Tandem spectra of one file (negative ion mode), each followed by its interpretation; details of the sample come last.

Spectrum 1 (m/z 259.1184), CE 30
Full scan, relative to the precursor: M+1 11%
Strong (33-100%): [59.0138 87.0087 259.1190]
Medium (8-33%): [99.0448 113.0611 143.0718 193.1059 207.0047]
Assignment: Ion formula C12H19O6-; adduct and structure open. Estimated probability 1.00. RT 9.0 min.
Peak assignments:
  59.0138 = C2H3O2-
  87.0087 = C3H3O3-
  99.0448 = C5H7O2-
  113.0611 = C6H9O2-
  143.0718 = C7H11O3-
  259.1190 = precursor

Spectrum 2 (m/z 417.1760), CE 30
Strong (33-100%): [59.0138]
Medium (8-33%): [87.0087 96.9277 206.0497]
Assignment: Ion formula C19H29O10-; adduct and structure open. Estimated probability 0.90. RT 9.0 min.
Peak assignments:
  59.0138 = C2H3O2-
  87.0087 = C3H3O3-

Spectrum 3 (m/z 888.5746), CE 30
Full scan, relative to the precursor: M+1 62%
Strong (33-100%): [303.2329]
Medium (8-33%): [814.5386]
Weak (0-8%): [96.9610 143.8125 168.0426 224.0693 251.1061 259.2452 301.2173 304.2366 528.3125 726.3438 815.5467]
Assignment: Lipid: PC 20:4_20:4 (C48H80NO8P, [M+CH3COO]-). Double-bond positions are not determined. RT 9.0 min.
Peak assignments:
  303.2329 = C20H31O2-
  814.5386 = C47H77NO8P-

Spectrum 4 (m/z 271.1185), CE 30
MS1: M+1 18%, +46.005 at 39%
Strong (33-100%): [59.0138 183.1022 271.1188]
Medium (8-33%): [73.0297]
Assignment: Ion formula C13H19O6-; adduct and structure open. Estimated probability 0.98. RT 9.0 min.
Peak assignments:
  59.0138 = C2H3O2-
  73.0297 = C3H5O2-
  183.1022 = C10H15O3-
  271.1188 = precursor

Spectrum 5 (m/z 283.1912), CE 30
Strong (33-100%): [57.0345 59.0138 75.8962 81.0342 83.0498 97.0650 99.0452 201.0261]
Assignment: Ion formula C16H27O4-; adduct and structure open. Estimated probability 0.99. RT 9.0 min.
Peak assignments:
  57.0345 = C3H5O-
  59.0138 = C2H3O2-
  81.0342 = C5H5O-
  83.0498 = C5H7O-
  97.0650 = C6H9O-
  99.0452 = C5H7O2-

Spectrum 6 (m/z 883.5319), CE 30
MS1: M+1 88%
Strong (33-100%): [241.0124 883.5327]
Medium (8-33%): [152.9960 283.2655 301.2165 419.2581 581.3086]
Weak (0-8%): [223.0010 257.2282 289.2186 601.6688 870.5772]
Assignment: PI 18:0_20:5, C47H81O13P, [M-H]-; phosphatidylinositol by its class-specific fragments. RT 9.0 min.
Peak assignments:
  152.9960 = C3H6O5P-
  223.0010 = C6H8O7P-
  241.0124 = C6H10O8P-
  257.2282 = C19H29-
  301.2165 = C20H29O2-
  419.2581 = C28H35O3-
  581.3086 = C27H50O11P-
  883.5327 = precursor

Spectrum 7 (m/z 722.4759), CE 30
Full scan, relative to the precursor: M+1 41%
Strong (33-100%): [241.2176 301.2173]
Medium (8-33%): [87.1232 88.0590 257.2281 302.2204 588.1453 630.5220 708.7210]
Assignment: Ion C40H69NO8P-, likely [M-H]- of C40H70NO8P; structure open. Likely class: Glycerophospholipids. Estimated probability 0.95. RT 9.0 min.
Peak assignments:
  241.2176 = C15H29O2-
  257.2281 = C19H29-
  301.2173 = C20H29O2-

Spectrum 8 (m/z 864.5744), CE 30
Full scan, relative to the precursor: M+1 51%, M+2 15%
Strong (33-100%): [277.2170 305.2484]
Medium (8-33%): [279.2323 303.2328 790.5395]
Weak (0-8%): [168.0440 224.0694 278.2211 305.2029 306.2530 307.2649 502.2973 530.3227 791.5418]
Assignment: Lipid: PC 18:3_20:3 (C46H80NO8P, [M+CH3COO]-). Chain lengths come from the fragments; sn-positions and double-bond positions are open. RT 9.1 min.
Peak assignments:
  168.0440 = C4H11NO4P-
  277.2170 = C18H29O2-
  279.2323 = C18H31O2-
  303.2328 = C20H31O2-
  305.2484 = C20H33O2-
  307.2649 = C20H35O2-
  790.5395 = C45H77NO8P-

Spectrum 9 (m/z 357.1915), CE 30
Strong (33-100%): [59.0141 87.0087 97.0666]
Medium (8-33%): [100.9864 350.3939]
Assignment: Ion formula C18H29O7-; adduct and structure open. Estimated probability 0.96. RT 9.0 min.
Peak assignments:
  59.0141 = C2H3O2-
  87.0087 = C3H3O3-
  97.0666 = C6H9O-

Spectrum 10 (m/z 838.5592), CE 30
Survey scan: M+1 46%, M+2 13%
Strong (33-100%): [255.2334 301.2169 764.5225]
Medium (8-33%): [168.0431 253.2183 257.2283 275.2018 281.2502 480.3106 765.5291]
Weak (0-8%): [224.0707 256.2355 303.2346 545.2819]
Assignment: Fragments are those of a phosphatidylcholine. Mass fits PC 16:0_20:5, C44H78NO8P, as [M+CH3COO]-. Chain lengths come from the fragments; sn-positions and double-bond positions are open. RT 9.0 min.
Peak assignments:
  168.0431 = C4H11NO4P-
  224.0707 = C14H10NO2-
  255.2334 = C16H31O2-
  257.2283 = C19H29-
  275.2018 = C18H27O2-
  301.2169 = C20H29O2-
  480.3106 = C23H47NO7P-
  764.5225 = C43H75NO8P-
  765.5291 = C43H76NO8P-•

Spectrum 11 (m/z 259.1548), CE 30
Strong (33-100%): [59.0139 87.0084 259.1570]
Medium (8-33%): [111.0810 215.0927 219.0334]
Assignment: Ion formula C13H23O5-; adduct and structure open. Estimated probability 0.98. RT 9.0 min.
Peak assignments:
  59.0139 = C2H3O2-
  87.0084 = C3H3O3-
  111.0810 = C7H11O-
  215.0927 = C10H15O5-
  259.1570 = precursor

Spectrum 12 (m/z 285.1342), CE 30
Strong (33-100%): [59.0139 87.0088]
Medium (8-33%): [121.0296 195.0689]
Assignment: Ion formula C14H21O6-; adduct and structure open. Estimated probability 0.90. RT 9.0 min.
Peak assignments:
  59.0139 = C2H3O2-
  87.0088 = C3H3O3-
  121.0296 = C7H5O2-

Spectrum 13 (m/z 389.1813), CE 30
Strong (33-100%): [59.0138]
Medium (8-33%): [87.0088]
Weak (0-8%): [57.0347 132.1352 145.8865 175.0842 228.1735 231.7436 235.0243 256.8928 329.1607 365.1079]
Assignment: Ion formula C18H29O9-; adduct and structure open. Estimated probability 0.99. RT 9.0 min.
Peak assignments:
  57.0347 = C3H5O-
  59.0138 = C2H3O2-
  87.0088 = C3H3O3-
  329.1607 = C16H25O7-

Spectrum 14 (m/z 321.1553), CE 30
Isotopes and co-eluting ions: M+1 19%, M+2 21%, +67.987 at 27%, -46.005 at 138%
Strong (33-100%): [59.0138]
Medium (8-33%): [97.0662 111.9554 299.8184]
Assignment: Ion formula C14H25O8-; adduct and structure open. Estimated probability 0.90. RT 8.9 min.
Peak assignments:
  59.0138 = C2H3O2-
  97.0662 = C6H9O-

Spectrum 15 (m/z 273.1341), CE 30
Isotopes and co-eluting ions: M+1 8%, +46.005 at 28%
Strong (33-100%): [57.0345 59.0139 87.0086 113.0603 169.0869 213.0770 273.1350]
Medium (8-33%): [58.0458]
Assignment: Ion formula C13H21O6-; adduct and structure open. Estimated probability 1.00. RT 9.0 min.
Peak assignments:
  57.0345 = C3H5O-
  59.0139 = C2H3O2-
  87.0086 = C3H3O3-
  113.0603 = C6H9O2-
  169.0869 = C9H13O3-
  213.0770 = C10H13O5-
  273.1350 = precursor

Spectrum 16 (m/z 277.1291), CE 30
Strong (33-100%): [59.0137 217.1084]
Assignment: Ion formula C12H21O7-; adduct and structure open. Estimated probability 0.94. RT 9.0 min.
Peak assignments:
  59.0137 = C2H3O2-
  217.1084 = C10H17O5-

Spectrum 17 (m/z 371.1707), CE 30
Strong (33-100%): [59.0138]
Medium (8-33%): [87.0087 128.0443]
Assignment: Ion formula C18H27O8-; adduct and structure open. Estimated probability 0.90. RT 9.0 min.
Peak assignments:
  59.0138 = C2H3O2-
  87.0087 = C3H3O3-

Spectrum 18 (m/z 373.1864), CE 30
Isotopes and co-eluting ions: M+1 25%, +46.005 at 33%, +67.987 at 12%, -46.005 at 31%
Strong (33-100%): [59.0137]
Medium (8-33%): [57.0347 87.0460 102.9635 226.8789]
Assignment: Ion formula C18H29O8-; adduct and structure open. Estimated probability 0.92. RT 9.1 min.
Peak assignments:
  57.0347 = C3H5O-
  59.0137 = C2H3O2-
  87.0460 = C4H7O2-

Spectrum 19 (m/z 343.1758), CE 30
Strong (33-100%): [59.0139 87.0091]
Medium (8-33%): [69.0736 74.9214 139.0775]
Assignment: Ion formula C17H27O7-; adduct and structure open. Estimated probability 0.95. RT 9.0 min.
Peak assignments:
  59.0139 = C2H3O2-
  87.0091 = C3H3O3-

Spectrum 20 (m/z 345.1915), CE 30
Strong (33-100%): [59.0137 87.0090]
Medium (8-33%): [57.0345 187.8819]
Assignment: Ion formula C17H29O7-; adduct and structure open. Estimated probability 0.98. RT 9.0 min.
Peak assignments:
  57.0345 = C3H5O-
  59.0137 = C2H3O2-
  87.0090 = C3H3O3-

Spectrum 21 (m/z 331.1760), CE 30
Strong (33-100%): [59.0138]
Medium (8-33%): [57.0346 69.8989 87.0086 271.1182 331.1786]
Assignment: Ion formula C16H27O7-; adduct and structure open. Estimated probability 0.98. RT 9.0 min.
Peak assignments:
  57.0346 = C3H5O-
  59.0138 = C2H3O2-
  87.0086 = C3H3O3-
  271.1182 = C13H19O6-
  331.1786 = precursor

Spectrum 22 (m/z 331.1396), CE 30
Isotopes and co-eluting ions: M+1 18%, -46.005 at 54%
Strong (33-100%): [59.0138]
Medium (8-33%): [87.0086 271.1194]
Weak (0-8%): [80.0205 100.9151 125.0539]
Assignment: Ion formula C15H23O8-; adduct and structure open. Estimated probability 0.99. RT 9.0 min.
Peak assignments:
  59.0138 = C2H3O2-
  87.0086 = C3H3O3-
  271.1194 = C13H19O6-

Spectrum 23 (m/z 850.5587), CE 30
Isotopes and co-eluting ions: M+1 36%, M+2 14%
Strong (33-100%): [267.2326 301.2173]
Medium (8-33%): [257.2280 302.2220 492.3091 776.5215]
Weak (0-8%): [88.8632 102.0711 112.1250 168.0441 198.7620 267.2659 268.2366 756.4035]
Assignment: Lipid: PC 17:1_20:5 (C45H78NO8P, [M+CH3COO]-). RT 9.1 min.
Peak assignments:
  257.2280 = C19H29-
  267.2326 = C17H31O2-
  301.2173 = C20H29O2-
  492.3091 = C24H47NO7P-
  776.5215 = C44H75NO8P-

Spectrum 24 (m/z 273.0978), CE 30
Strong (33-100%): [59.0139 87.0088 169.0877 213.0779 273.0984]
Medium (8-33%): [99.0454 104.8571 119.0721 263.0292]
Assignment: Ion formula C12H17O7-; adduct and structure open. Estimated probability 0.99. RT 9.0 min.
Peak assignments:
  59.0139 = C2H3O2-
  87.0088 = C3H3O3-
  99.0454 = C5H7O2-
  119.0721 = C5H11O3-
  169.0877 = C9H13O3-
  273.0984 = precursor

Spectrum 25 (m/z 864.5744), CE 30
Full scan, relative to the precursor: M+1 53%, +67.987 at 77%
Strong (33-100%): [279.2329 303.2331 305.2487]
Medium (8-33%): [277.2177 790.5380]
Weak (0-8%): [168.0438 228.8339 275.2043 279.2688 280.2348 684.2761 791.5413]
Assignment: [M+CH3COO]- of PC 38:6, C46H80NO8P (rule-based lipid annotation). RT 8.9 min.
Peak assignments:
  168.0438 = C4H11NO4P-
  277.2177 = C18H29O2-
  279.2329 = C18H31O2-
  279.2688 = C19H35O-
  303.2331 = C20H31O2-
  305.2487 = C20H33O2-
  790.5380 = C45H77NO8P-

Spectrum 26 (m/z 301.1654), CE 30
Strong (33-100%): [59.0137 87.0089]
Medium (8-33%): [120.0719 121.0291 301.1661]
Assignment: Ion formula C15H25O6-; adduct and structure open. Estimated probability 0.99. RT 9.0 min.
Peak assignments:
  59.0137 = C2H3O2-
  87.0089 = C3H3O3-
  121.0291 = C7H5O2-
  301.1661 = precursor

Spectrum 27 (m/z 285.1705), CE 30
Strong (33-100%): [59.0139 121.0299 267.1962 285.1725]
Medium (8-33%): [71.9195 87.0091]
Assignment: Ion formula C15H25O5-; adduct and structure open. Estimated probability 0.96. RT 9.0 min.
Peak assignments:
  59.0139 = C2H3O2-
  87.0091 = C3H3O3-
  121.0299 = C7H5O2-
  285.1725 = precursor

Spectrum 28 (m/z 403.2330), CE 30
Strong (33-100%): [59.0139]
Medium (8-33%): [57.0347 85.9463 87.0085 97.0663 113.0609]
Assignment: Ion formula C20H35O8-; adduct and structure open. Estimated probability 0.98. RT 8.9 min.
Peak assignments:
  57.0347 = C3H5O-
  59.0139 = C2H3O2-
  87.0085 = C3H3O3-
  97.0663 = C6H9O-
  113.0609 = C6H9O2-

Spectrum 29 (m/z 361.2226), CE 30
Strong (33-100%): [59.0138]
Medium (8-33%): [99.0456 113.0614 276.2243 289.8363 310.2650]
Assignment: Ion formula C18H33O7-; adduct and structure open. Estimated probability 0.97. RT 9.0 min.
Peak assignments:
  59.0138 = C2H3O2-
  99.0456 = C5H7O2-
  113.0614 = C6H9O2-

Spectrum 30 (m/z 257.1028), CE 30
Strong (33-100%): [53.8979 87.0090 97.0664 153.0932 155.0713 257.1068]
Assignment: Ion formula C12H17O6-; adduct and structure open. Estimated probability 0.94. RT 9.0 min.
Peak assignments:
  87.0090 = C3H3O3-
  97.0664 = C6H9O-
  155.0713 = C8H11O3-

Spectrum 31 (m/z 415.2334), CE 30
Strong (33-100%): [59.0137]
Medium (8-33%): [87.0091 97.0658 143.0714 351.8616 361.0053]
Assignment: Ion formula C21H35O8-; adduct and structure open. Estimated probability 0.98. RT 9.0 min.
Peak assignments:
  59.0137 = C2H3O2-
  87.0091 = C3H3O3-
  97.0658 = C6H9O-
  143.0714 = C7H11O3-

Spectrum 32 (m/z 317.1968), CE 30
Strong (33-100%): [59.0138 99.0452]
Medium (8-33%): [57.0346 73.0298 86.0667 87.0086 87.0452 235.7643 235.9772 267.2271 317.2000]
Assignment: Ion formula C16H29O6-; adduct and structure open. Estimated probability 0.98. RT 9.0 min.
Peak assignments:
  57.0346 = C3H5O-
  59.0138 = C2H3O2-
  73.0298 = C3H5O2-
  87.0086 = C3H3O3-
  87.0452 = C4H7O2-
  99.0452 = C5H7O2-
  317.2000 = precursor

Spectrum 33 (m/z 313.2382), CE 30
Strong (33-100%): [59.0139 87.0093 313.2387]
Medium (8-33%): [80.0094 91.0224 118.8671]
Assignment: Ion formula C18H33O4-; adduct and structure open. Estimated probability 0.94. RT 9.0 min.
Peak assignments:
  59.0139 = C2H3O2-
  87.0093 = C3H3O3-
  313.2387 = precursor

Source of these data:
Organism: Caenorhabditis elegans
MS platform: Thermo Orbitrap ID-X Tribrid
Preparation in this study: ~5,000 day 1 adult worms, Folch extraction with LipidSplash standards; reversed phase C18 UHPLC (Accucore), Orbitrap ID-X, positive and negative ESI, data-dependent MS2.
This injection: medium: NGM plates with OP50, 51 mM NaCl; time: day 1 adult; material: whole worms (day 1 adults); genotype: osm-8(dr170) mutant; method: negative mode lipidomics, C18
Title: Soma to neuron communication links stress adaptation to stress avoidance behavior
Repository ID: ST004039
